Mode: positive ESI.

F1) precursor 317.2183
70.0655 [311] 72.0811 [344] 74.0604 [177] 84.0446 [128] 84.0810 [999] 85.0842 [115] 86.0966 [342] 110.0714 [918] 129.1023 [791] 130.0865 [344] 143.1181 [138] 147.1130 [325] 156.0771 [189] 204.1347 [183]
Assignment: Level 3: related to the [M+H]+ ion of leucylvalyllysine, CC(C)CC(N)C(=O)NC(C(=O)NC(CCCCN)C(=O)O)C(C)C, with -C3H6 (-42.0470 Da). 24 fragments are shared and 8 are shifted. Formula C14H28N4O4, [M+H]+. The formula is firmer than the structure. Eluted at 0.3 min.
Fragment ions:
  204.1347 = C8H18N3O3+
  156.0771 = C6H10N3O2+
  147.1130 = C6H15N2O2+
  143.1181 = C7H15N2O+
  130.0865 = C6H12NO2+
  110.0714 = C5H8N3+
  86.0966 = C5H12N+
  84.0810 = C5H10N+
  84.0446 = C4H6NO+
  72.0811 = C4H10N+
  70.0655 = C4H8N+

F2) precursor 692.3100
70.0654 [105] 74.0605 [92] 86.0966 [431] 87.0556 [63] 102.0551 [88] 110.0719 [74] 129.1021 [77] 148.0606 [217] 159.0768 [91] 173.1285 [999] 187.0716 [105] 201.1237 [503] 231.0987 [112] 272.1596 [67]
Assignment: Ion formula C27H46N7O14+; adduct and structure open. Eluted at 0.7 min.
Fragment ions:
  201.1237 = C9H17N2O3+
  187.0716 = C7H11N2O4+
  173.1285 = C8H17N2O2+
  159.0768 = C6H11N2O3+
  148.0606 = C5H10NO4+
  110.0719 = C5H8N3+
  102.0551 = C4H8NO2+
  87.0556 = C3H7N2O+
  86.0966 = C5H12N+
  74.0605 = C3H8NO+
  70.0654 = C4H8N+

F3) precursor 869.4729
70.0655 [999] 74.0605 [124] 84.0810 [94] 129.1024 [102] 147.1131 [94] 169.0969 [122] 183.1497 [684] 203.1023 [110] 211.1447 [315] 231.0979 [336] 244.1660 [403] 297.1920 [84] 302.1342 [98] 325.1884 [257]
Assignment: Likely formula C38H64N10O13 ([M+H]+, ion C38H65N10O13+). Likely class: Polypeptides. Eluted at 1.1 min.
Fragment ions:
  302.1342 = C12H20N3O6+
  244.1660 = C11H22N3O3+
  231.0979 = C9H15N2O5+
  211.1447 = C11H19N2O2+
  203.1023 = C8H15N2O4+
  183.1497 = C10H19N2O+
  169.0969 = C8H13N2O2+
  147.1131 = C6H15N2O2+
  84.0810 = C5H10N+
  74.0605 = C3H8NO+
  70.0655 = C4H8N+
Structure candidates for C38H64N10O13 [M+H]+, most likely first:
  CC(C)CC(NC(=O)C1CCCN1C(=O)C(C)NC(=O)C(CCC(=O)O)NC(=O)C(N)C(C)O)C(=O)NC(CC(N)=O)C(=O)N1CCCC1C(=O)NC(CCCCN)C(=O)O, p=0.18
  CCC(C)C(NC(=O)C1CCCN1C(=O)C(C)NC(=O)C(CCC(=O)O)NC(=O)C(N)C(C)O)C(=O)NC(CC(N)=O)C(=O)N1CCCC1C(=O)NC(CCCCN)C(=O)O (in silico), p=0.03
  not listed, p=0.79

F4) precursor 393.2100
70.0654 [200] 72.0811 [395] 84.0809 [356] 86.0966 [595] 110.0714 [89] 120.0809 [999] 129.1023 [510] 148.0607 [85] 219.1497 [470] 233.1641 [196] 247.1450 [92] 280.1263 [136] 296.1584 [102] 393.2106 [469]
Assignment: Ion formula C17H30N4NaO5+; adduct and structure open. Another ion of the same compound would help confirm this. Eluted at 1.2 min.
Fragment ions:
  393.2106 = C17H30N4NaO5+ (precursor)
  296.1584 = C12H23N3NaO4+ (C5H7NO lost)
  280.1263 = C11H19N3NaO4+
  247.1450 = C14H19N2O2+
  219.1497 = C13H19N2O+
  148.0607 = C5H10NO4+
  120.0809 = C8H10N+
  110.0714 = C5H8N3+
  86.0966 = C5H12N+
  84.0809 = C5H10N+
  72.0811 = C4H10N+
  70.0654 = C4H8N+

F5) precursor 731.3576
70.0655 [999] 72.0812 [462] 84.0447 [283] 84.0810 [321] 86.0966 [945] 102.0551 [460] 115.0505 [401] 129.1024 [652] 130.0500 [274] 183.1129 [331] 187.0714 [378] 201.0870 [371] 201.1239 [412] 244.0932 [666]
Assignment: Ion formula C30H51N8O13+; adduct and structure open. Likely class: Polypeptides. Eluted at 2.2 min.
Fragment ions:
  244.0932 = C9H14N3O5+
  201.1239 = C9H17N2O3+
  201.0870 = C8H13N2O4+
  187.0714 = C7H11N2O4+
  183.1129 = C9H15N2O2+
  130.0500 = C5H8NO3+
  115.0505 = C4H7N2O2+
  102.0551 = C4H8NO2+
  86.0966 = C5H12N+
  84.0810 = C5H10N+
  84.0447 = C4H6NO+
  72.0812 = C4H10N+
  70.0655 = C4H8N+

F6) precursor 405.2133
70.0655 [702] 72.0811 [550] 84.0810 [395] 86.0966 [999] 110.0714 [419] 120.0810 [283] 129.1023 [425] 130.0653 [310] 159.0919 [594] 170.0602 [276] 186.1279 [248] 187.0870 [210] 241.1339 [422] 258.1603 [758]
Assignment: Ion formula C20H29N4O5+; adduct and structure open. Another ion of the same compound would help confirm this. Eluted at 2.2 min.
Fragment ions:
  258.1603 = C15H20N3O+
  241.1339 = C15H17N2O+
  187.0870 = C11H11N2O+
  186.1279 = C13H16N+
  170.0602 = C11H8NO+
  159.0919 = C10H11N2+
  130.0653 = C9H8N+
  120.0810 = C8H10N+
  110.0714 = C5H8N3+
  86.0966 = C5H12N+
  84.0810 = C5H10N+
  72.0811 = C4H10N+
  70.0655 = C4H8N+

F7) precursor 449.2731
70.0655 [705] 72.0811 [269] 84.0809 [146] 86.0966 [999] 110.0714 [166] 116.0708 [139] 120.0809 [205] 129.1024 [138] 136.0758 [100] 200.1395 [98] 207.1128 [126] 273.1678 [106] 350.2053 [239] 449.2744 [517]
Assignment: Likely formula C21H38N4O5 ([M+Na]+, ion C21H38N4NaO5+). Eluted at 2.7 min.
Fragment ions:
  449.2744 = C21H38N4NaO5+ (precursor)
  350.2053 = C16H29N3NaO4+ (C5H9NO lost)
  207.1128 = C11H15N2O2+
  200.1395 = C9H18N3O2+
  136.0758 = C8H10NO+
  120.0809 = C8H10N+
  116.0708 = C5H10NO2+
  110.0714 = C5H8N3+
  86.0966 = C5H12N+
  84.0809 = C5H10N+
  72.0811 = C4H10N+
  70.0655 = C4H8N+

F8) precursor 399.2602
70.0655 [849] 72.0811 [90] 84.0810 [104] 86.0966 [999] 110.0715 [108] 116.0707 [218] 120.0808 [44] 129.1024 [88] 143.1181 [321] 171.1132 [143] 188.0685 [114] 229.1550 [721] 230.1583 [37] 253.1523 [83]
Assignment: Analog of diprotin A (CCC(C)C(N)C(=O)N1CCCC1C(=O)NC(C(=O)O)C(C)CC); mass difference +57.0215, +C2H3NO. 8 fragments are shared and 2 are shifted. So [M+H]+ of C19H34N4O5. Treat the relationship as a lead only. Eluted at 2.9 min.
Fragment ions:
  229.1550 = C11H21N2O3+
  143.1181 = C7H15N2O+
  116.0707 = C5H10NO2+
  86.0966 = C5H12N+
  84.0810 = C5H10N+
  72.0811 = C4H10N+
  70.0655 = C4H8N+

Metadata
Source: Mus musculus
Mass spectrometer: Q Exactive
Study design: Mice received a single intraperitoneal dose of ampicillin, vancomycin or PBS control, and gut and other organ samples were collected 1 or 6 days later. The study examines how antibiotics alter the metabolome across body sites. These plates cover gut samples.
Extract: methanol-water (1:1)
Material: jejunum
Method: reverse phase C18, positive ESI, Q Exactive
Dataset: ABX 3D Mouse Plates 1-16
Tags: 3DMouse
